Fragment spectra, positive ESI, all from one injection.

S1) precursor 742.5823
233.2251 5 C17H29+
250.2536 8 C17H32N+
262.2519 100 C18H32N+
263.2564 19
280.2593 11
300.2870 5 C18H38NO2+
396.3453 3
532.5092 6 C35H66NO2+
544.5070 22 C36H66NO2+
545.5146 9
546.5219 3
562.4651 4
562.5173 36 C36H68NO3+
563.5196 18 C40H67O+
580.5303 4 C36H70NO4+
724.5718 49 C42H78NO8+ loss of H2O
725.5743 24
726.5673 3
Result: C42H80NO9+; most likely C42H79NO9 as [M+H]+. No structure assigned. Class: Sphingolipids. Estimated probability 0.99. Observed at 547 s.

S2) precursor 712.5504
76.0364 3
101.0697 3
133.0984 3
149.1300 3
158.0781 3
177.1250 3
201.1662 5
215.1784 6 C16H23+
225.1657 3
278.1776 4
297.2558 3
339.2666 12 C24H35O+
340.2776 3
414.2987 100 C26H40NO3+
415.3075 21 C26H41NO3+•
416.3106 6
694.5463 3
709.4684 4
Result: C44H74NO6+; most likely C44H73NO6 as [M+H]+. No structure assigned. Class: Steroids and steroid derivatives. Estimated probability 0.94. Observed at 548 s.
Ranked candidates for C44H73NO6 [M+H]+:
CCCCCC=CCC=CCCCCCCCC(=O)OC1CCC2(C)C(CCC3C2CC(O)C2(C)C(C(C)CCC(=O)NCC(=O)O)CCC32)C1: 0.48
something else: 0.52

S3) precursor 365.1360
135.8705 1
163.0744 1 C10H11O2+
214.1265 1
243.0978 1 C13H16NaO3+
365.1344 100 precursor
Result: Ion formula C20H22NaO5+; adduct and structure open. Estimated probability 0.92. Observed at 568 s.

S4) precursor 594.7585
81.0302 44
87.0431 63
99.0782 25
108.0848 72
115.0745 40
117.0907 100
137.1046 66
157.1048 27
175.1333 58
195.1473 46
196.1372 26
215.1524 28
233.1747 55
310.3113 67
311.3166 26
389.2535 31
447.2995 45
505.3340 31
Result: Unknown. Observed at 562 s.

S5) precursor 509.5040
99.1192 4
142.9353 6
226.2168 14 C14H28NO+
253.2625 14 C16H33N2+
254.2469 100 C16H32NO+
255.2491 15
271.2739 22 C16H35N2O+
272.2775 5
281.3003 7
282.2785 95 C18H36NO+
283.2802 15
299.2569 5
299.3021 12
300.3109 7
310.3054 5
311.3116 4
329.3354 4
509.5038 81 precursor
Result: C32H65N2O2+; most likely C32H64N2O2 as [M+H]+. No structure assigned. Class: Fatty Acyls. Estimated probability 0.93. Observed at 581 s.
Ranked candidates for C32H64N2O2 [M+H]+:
N-[2-(tetradecanoylamino)ethyl]hexadecanamide, CCCCCCCCCCCCCCCC(=O)NCCNC(=O)CCCCCCCCCCCCC: 0.50
something else: 0.50

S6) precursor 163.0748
105.0325 65 C7H5O+ loss of C3H6O
106.0352 14
121.0299 4
134.9413 4
139.9796 8
140.9749 4
141.0292 4
141.9577 7
149.0634 7
159.9671 5
163.0743 100 precursor
Result: C10H11O2+; most likely C10H10O2 as [M+H]+. No structure assigned. Estimated probability 0.96. Observed at 767 s.
Ranked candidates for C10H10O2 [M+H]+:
Benzoylacetone, CC(=O)CC(=O)c1ccccc1: 0.30
Allyl benzoate, C=CCOC(=O)c1ccccc1: 0.11
[6-(2-methoxyethenyl)cyclohexa-2,4-dien-1-ylidene]methanone, COC=CC1C=CC=CC1=C=O: 0.06
something else: 0.53

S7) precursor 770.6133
87.0423 6
233.2226 5
245.2281 5
250.2503 12
262.2519 100 C18H32N+
263.2564 15
280.2609 13 C18H34NO+
328.3207 5 C20H42NO2+
485.2917 6
572.5394 14 C38H70NO2+
574.5521 5 C38H72NO2+
590.5495 31 C38H72NO3+
591.5585 22
752.6031 48 C44H82NO8+ loss of H2O
753.6031 22
754.6013 6
767.5920 7
768.5920 6
Result: Ion formula C44H84NO9+; adduct and structure open. Class: Sphingolipids. Estimated probability 0.99. Observed at 580 s.

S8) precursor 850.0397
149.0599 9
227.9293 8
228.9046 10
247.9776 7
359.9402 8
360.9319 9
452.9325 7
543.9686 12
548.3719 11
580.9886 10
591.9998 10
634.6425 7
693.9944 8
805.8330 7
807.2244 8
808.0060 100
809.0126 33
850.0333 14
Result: Unassigned. Observed at 751 s.

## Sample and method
Organism or sample type: Homo sapiens
Instrument: maXis
This injection: material: feces
Dataset: Danone fermentation study
